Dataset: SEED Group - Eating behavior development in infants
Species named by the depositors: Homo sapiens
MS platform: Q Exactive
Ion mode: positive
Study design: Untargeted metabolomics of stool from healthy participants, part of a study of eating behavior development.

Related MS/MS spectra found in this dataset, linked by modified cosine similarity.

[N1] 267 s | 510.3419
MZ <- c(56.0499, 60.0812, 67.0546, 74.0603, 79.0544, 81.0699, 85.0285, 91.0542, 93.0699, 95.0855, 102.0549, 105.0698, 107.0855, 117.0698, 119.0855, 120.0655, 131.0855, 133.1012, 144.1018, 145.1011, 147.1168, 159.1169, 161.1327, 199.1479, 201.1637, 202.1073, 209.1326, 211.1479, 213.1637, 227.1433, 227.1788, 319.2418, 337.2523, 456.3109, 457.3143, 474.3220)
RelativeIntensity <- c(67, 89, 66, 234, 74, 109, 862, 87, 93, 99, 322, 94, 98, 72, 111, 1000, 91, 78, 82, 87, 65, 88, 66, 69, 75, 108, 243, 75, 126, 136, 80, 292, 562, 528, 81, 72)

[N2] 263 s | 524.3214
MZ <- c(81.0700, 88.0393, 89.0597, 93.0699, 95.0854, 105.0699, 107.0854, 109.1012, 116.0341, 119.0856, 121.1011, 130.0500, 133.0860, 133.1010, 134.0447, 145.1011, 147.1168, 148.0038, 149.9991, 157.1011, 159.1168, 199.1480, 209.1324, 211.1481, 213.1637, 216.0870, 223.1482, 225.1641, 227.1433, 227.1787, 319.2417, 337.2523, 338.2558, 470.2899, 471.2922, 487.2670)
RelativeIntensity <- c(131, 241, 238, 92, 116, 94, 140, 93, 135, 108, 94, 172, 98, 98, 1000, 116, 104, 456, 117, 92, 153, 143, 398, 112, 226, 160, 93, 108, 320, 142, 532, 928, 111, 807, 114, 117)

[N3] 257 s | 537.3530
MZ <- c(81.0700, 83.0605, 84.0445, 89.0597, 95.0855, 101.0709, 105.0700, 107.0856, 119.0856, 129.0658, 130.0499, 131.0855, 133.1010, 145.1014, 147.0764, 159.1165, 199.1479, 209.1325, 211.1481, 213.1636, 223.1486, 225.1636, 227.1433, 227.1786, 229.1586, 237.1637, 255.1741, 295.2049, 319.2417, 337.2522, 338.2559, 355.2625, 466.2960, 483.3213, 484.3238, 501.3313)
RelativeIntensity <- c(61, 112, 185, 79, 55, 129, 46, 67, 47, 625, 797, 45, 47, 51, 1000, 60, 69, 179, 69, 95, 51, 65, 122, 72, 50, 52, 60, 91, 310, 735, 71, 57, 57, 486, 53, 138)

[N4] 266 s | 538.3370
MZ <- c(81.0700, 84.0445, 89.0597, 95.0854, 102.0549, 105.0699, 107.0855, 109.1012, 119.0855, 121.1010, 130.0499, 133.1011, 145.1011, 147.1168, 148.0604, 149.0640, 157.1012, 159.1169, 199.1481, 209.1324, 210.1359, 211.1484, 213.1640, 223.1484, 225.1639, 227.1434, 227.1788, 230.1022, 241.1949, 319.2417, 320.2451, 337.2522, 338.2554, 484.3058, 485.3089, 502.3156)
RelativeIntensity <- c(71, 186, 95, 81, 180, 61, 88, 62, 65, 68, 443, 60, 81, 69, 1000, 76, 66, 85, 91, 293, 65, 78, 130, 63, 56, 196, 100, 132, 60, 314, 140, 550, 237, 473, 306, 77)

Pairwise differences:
N3 to N4: +0.9839, +O -HN
N1 to N3: +27.0111, +CHN
N2 to N4: +14.0156, +CH2

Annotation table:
N3: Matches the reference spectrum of Gln-CA. Formula C29H48N2O7, ion [M+H]+, structure CC(CCC(=O)NC(CCC(N)=O)C(=O)O)C1CCC2C3C(O)CC4CC(O)CCC4(C)C3CC(O)C12C. Alternative with the same formula: Gln-aMCA (CC(CCC(=O)NC(CCC(N)=O)C(=O)O)C1CCC2C3C(O)C(O)C4CC(O)CCC4(C)C3CCC12C).
N4: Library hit: Glu-CA; C29H47NO8; [M+H]+; CC(CCC(=O)NC(CCC(=O)O)C(=O)O)C1CCC2C3C(O)CC4CC(O)CCC4(C)C3CC(O)C12C.
N1: Formula C28H47NO7, ion [M+H]+. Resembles Thr-CA (CC(O)C(NC(=O)CCC(C)C1CCC2C3C(O)CC4CC(O)CCC4(C)C3CC(O)C12C)C(=O)O) but not peak for peak; possibly an isomer. The isomer Thr-bMCA (CC(O)C(NC(=O)CCC(C)C1CCC2C3C(O)C(O)C4CC(O)CCC4(C)C3CCC12C)C(=O)O) fits about as well.
N2: Tentative: Asp-CA (C28H45NO8, [M+H]+), CC(CCC(=O)NC(CC(=O)O)C(=O)O)C1CCC2C3C(O)CC4CC(O)CCC4(C)C3CC(O)C12C, or a close isomer. Ambiguous: Asp-bMCA (CC(CCC(=O)NC(CC(=O)O)C(=O)O)C1CCC2C3C(O)C(O)C4CC(O)CCC4(C)C3CCC12C) fits too.
